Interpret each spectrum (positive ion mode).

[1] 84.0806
41.0387 38
42.0339 999 C2H4N+ (loss of C3H6)
43.0373 59
43.0543 77 C3H7+ (loss of C2H3N)
59.0492 22
84.0808 89 C5H10N+ (precursor)
Annotation: The ion is C5H10N+. Likely class: Organonitrogen compounds. Confidence 0.99. Elutes at 4.3 min. Collision energy 30.

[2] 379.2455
319.2245 9 C18H32NaO3+ (loss of C2H4O2)
361.2342 6 C20H34NaO4+ (loss of H2O)
379.2458 999 C20H36NaO5+ (precursor)
Annotation: The ion is C20H36NaO5+. Confidence 0.92. Elutes at 4.3 min. Collision energy 30.

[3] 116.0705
70.0652 999 C4H8N+ pyrrolinium (proline/pyrrolidine immonium)
71.0685 22
116.0707 933 C5H10NO2+ (precursor)
Annotation: Best structure, with high confidence: Proline, O=C(O)C1CCCN1 (C5H9NO2, [M+H]+). Likely class: Carboxylic acids and derivatives. Confidence 0.92. Elutes at 4.3 min. Collision energy 30.
Possible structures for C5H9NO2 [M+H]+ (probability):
  Proline, O=C(O)C1CCCN1, p=92%
  not listed, p=8%

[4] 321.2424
55.0544 89 C4H7+
57.0336 119 C3H5O+
62.0601 98
67.0543 134 C5H7+
69.0700 91 C5H9+
79.0544 87 C6H7+
81.0700 304 C6H9+
83.0855 127 C6H11+
91.0543 83 C7H7+
93.0700 141 C7H9+
95.0492 84 C6H7O+
95.0857 163 C7H11+
97.1013 98 C7H13+
105.0700 125 C8H9+
107.0856 197 C8H11+
109.0649 244 C7H9O+
109.1010 90 C8H13+
119.0857 169 C9H11+
121.1013 128 C9H13+
125.0963 123 C8H13O+
131.0857 99 C10H11+
133.1012 172 C10H13+
135.0809 89 C9H11O+
135.1168 92 C10H15+
145.1015 110 C11H13+
147.1171 152 C11H15+
149.0965 117 C10H13O+
159.1171 122 C12H15+
163.1123 92 C11H15O+
219.1747 183 C15H23O+
247.2059 90 C17H27O+ (loss of C3H6O2)
257.1905 164 C18H25O+ (loss of C2H8O2)
275.2009 999 C18H27O2+ (loss of C2H6O)
276.2044 112
303.2331 92
321.2431 425 C20H33O3+ (precursor)
Annotation: The ion is C20H33O3+. Confidence 1.00. Elutes at 4.2 min. Collision energy 30.

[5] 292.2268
55.0544 161 C4H7+
57.0699 286 C4H9+
67.0544 224 C5H7+
69.0700 185 C5H9+
79.0543 160 C6H7+
81.0699 400 C6H9+
83.0855 161 C6H11+
93.0699 305 C7H9+
95.0492 120 C6H7O+
95.0856 363 C7H11+
97.1011 142 C7H13+
105.0701 190 C8H9+
107.0856 352 C8H11+
109.0650 155 C7H9O+
109.1011 266 C8H13+
119.0855 186 C9H11+
121.1012 324 C9H13+
123.1168 108 C9H15+
125.0964 111 C8H13O+
131.0857 188 C10H11+
133.1013 160 C10H13+
135.0807 234 C9H11O+
135.1169 269 C10H15+
145.1017 166 C11H13+
147.1166 121 C11H15+
149.0962 388 C10H13O+
149.1325 122 C11H17+
163.1117 154 C11H15O+
177.1278 149 C12H17O+
179.1431 285 C12H19O+
247.2060 247 C17H27O+ (loss of CH3NO)
257.1916 111
273.1848 206
274.1870 142
275.2010 999 C18H27O2+ (loss of NH3)
292.2290 331 C18H30NO2+ (precursor)
Annotation: The ion is C18H30NO2+. Confidence 0.98. Elutes at 4.3 min. Collision energy 30.

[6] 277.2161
55.0543 75 C4H7+
57.0699 41 C4H9+
67.0543 140 C5H7+
69.0699 87 C5H9+
71.0856 51 C5H11+
79.0543 121 C6H7+
81.0699 234 C6H9+
83.0855 83 C6H11+
91.0543 51 C7H7+
93.0699 253 C7H9+
95.0855 175 C7H11+
105.0699 67 C8H9+
107.0856 193 C8H11+
109.1012 106 C8H13+
111.0441 82 C6H7O2+
111.0804 53 C7H11O+
119.0856 86 C9H11+
121.1012 211 C9H13+
123.1169 48 C9H15+
133.1013 105 C10H13+
135.1169 258 C10H15+
137.0598 641 C8H9O2+
145.1015 42 C11H13+
147.1170 128 C11H15+
149.0963 40 C10H13O+
149.1326 148 C11H17+
151.1120 42 C10H15O+
161.0965 48 C11H13O+
161.1324 79 C12H17+
163.1121 61 C11H15O+
163.1484 63 C12H19+
175.1482 44 C13H19+
231.1746 55 C16H23O+ (loss of C2H6O)
259.2055 94 C18H27O+ (loss of H2O)
261.2213 47
277.2158 999 C18H29O2+ (precursor)
Annotation: The ion is C18H29O2+. Likely class: Fatty Acyls. May be an in-source fragment. Confidence 1.00. Elutes at 4.3 min. Collision energy 30.

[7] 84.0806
41.0386 33
42.0339 999 C2H4N+ (loss of C3H6)
43.0543 78 C3H7+ (loss of C2H3N)
55.0543 26
59.0491 24
84.0808 94 C5H10N+ (precursor)
Annotation: The ion is C5H10N+. Likely class: Organonitrogen compounds. Confidence 0.99. Elutes at 4.3 min. Collision energy 30.

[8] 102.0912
41.0387 48 C3H5+ (loss of C2H7NO)
42.0339 69 C2H4N+ (loss of C3H8O)
43.0179 16
43.0543 56 C3H7+ (loss of C2H5NO)
44.0496 19
45.0336 16
56.0496 41 C3H6N+ (loss of C2H6O)
57.0700 53 C4H9+ (loss of CH3NO)
58.0652 205 C3H8N+ (loss of C2H4O)
59.0492 19
59.0604 32
60.0444 431 C2H6NO+ (loss of C3H6)
60.0808 51 C3H10N+ (loss of C2H2O)
70.0126 18
79.0179 27
84.0808 516 C5H10N+ (loss of H2O)
85.0285 13
85.0649 54 C5H9O+ (loss of NH3)
102.0914 999 C5H12NO+ (precursor)
Annotation: The ion is C5H12NO+. Confidence 1.00. Elutes at 4.2 min. Collision energy 30.

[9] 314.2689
57.0699 346 C4H9+
60.0444 82
67.0542 271 C5H7+
69.0699 155 C5H9+
71.0856 360 C5H11+
79.0544 101 C6H7+
81.0699 507 C6H9+
83.0857 143 C6H11+
85.1013 136 C6H13+
93.0699 165 C7H9+
95.0856 520 C7H11+
97.1010 133 C7H13+
107.0857 223 C8H11+
109.1011 190 C8H13+
121.1012 351 C9H13+
123.1169 154 C9H15+
125.0960 143 C8H13O+
133.1013 126 C10H13+
135.0807 77 C9H11O+
135.1167 170 C10H15+
137.1325 152 C10H17+
139.1120 90 C9H15O+
141.1275 179 C9H17O+
149.0967 95 C10H13O+
155.1433 381 C10H19O+
177.1639 95
181.1584 121 C12H21O+
233.2266 153 C17H29+ (loss of CH7NO3)
243.2108 230 C18H27+ (loss of H9NO3)
251.2010 86 C16H27O2+ (loss of C2H9NO)
251.2373 189 C17H31O+ (loss of CH5NO2)
261.2216 526 C18H29O+ (loss of 2 H2O + NH3)
278.2511 120
279.2319 999 C18H31O2+ (loss of H2O + NH3)
296.2590 509 C18H34NO2+ (loss of H2O)
314.2701 153 C18H36NO3+ (precursor)
Annotation: The ion is C18H36NO3+. Confidence 1.00. Elutes at 4.3 min. Collision energy 30.

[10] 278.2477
55.0544 140 C4H7+
57.0699 153 C4H9+
67.0543 672 C5H7+
69.0700 179 C5H9+
71.0856 191 C5H11+
79.0543 248 C6H7+
81.0699 938 C6H9+
83.0856 178 C6H11+
93.0699 392 C7H9+
95.0856 999 C7H11+
99.0804 112 C6H11O+
105.0700 108 C8H9+
107.0856 358 C8H11+
109.1012 727 C8H13+
119.0854 127 C9H11+
121.1013 416 C9H13+
123.1169 342 C9H15+
131.0855 101 C10H11+
133.1013 181 C10H13+
135.1169 463 C10H15+
137.0597 399
137.1326 177 C10H17+
138.0636 97
145.1014 111 C11H13+
147.1170 217 C11H15+
149.1326 270 C11H17+
159.1171 94
161.1325 126 C12H17+
163.1123 114 C11H15O+
163.1484 158 C12H19+
165.1276 98 C11H17O+
173.1329 126
177.1636 132 C13H21+
243.2109 295 C18H27+ (loss of H2O + NH3)
261.2214 602 C18H29O+ (loss of NH3)
278.2493 198 C18H32NO+ (precursor)
Annotation: The ion is C18H32NO+. Confidence 0.98. Elutes at 4.3 min. Collision energy 30.

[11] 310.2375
55.0543 150 C4H7+
57.0700 359 C4H9+
67.0543 391 C5H7+
69.0700 252 C5H9+
71.0855 277 C5H11+
79.0541 166 C6H7+
81.0699 681 C6H9+
83.0492 156 C5H7O+
83.0855 184 C6H11+
91.0543 236 C7H7+
93.0699 337 C7H9+
95.0856 406 C7H11+
105.0700 205 C8H9+
107.0856 384 C8H11+
109.1012 549 C8H13+
119.0855 156 C9H11+
121.1011 279 C9H13+
123.1171 206 C9H15+
131.0853 152 C10H11+
133.1013 709 C10H13+
134.1043 163
135.0807 227 C9H11O+
135.1170 210 C10H15+
141.1277 268 C9H17O+
147.1167 149 C11H15+
149.0964 189 C10H13O+
151.1119 444 C10H15O+
247.2060 979 C17H27O+ (loss of CH5NO2)
273.1848 213
274.1864 128
275.2009 999 C18H27O2+ (loss of H2O + NH3)
279.2316 161
291.1955 413
292.1978 189
292.2348 233
293.2115 507 C18H29O3+ (loss of NH3)
Annotation: The ion is C18H32NO3+. Confidence 0.99. Elutes at 4.3 min. Collision energy 30.

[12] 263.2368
55.0543 66 C4H7+
57.0699 114 C4H9+
67.0543 287 C5H7+
69.0700 119 C5H9+
71.0856 63 C5H11+
79.0542 141 C6H7+
81.0699 521 C6H9+
83.0855 97 C6H11+
91.0543 126 C7H7+
93.0699 387 C7H9+
95.0855 508 C7H11+
97.0649 59 C6H9O+
97.1013 63 C7H13+
99.0805 61 C6H11O+
105.0699 97 C8H9+
107.0856 254 C8H11+
109.1012 354 C8H13+
117.0700 74 C9H9+
119.0856 285 C9H11+
121.1012 520 C9H13+
123.1170 203 C9H15+
131.0857 70 C10H11+
133.1013 339 C10H13+
135.1169 235 C10H15+
137.1328 89 C10H17+
147.1170 170 C11H15+
149.1326 141 C11H17+
161.1326 137 C12H17+
163.1484 105 C12H19+
165.1638 65 C12H21+ (loss of C6H10O)
175.1482 174 C13H19+ (loss of C5H12O)
189.1640 150 C14H21+ (loss of C4H10O)
199.1483 117
217.1591 128
245.2266 601 C18H29+ (loss of H2O)
263.2374 999 C18H31O+ (precursor)
Annotation: The ion is C18H31O+. Likely class: Fatty Acyls. Confidence 1.00. Elutes at 4.3 min. Collision energy 30.

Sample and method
Organism or sample type: Medicago sativa (alfalfa silage)
MS platform: Thermo Orbitrap Exploris 120
Material: alfalfa silage
Treatment: no inoculation (water spray control)
Method: positive mode
Sample: chromatography: Reversed phase; Phenomenex Kinetex HILIC (50 x 2.1 mm, 2.6 μm); sample source: CK Silage
Data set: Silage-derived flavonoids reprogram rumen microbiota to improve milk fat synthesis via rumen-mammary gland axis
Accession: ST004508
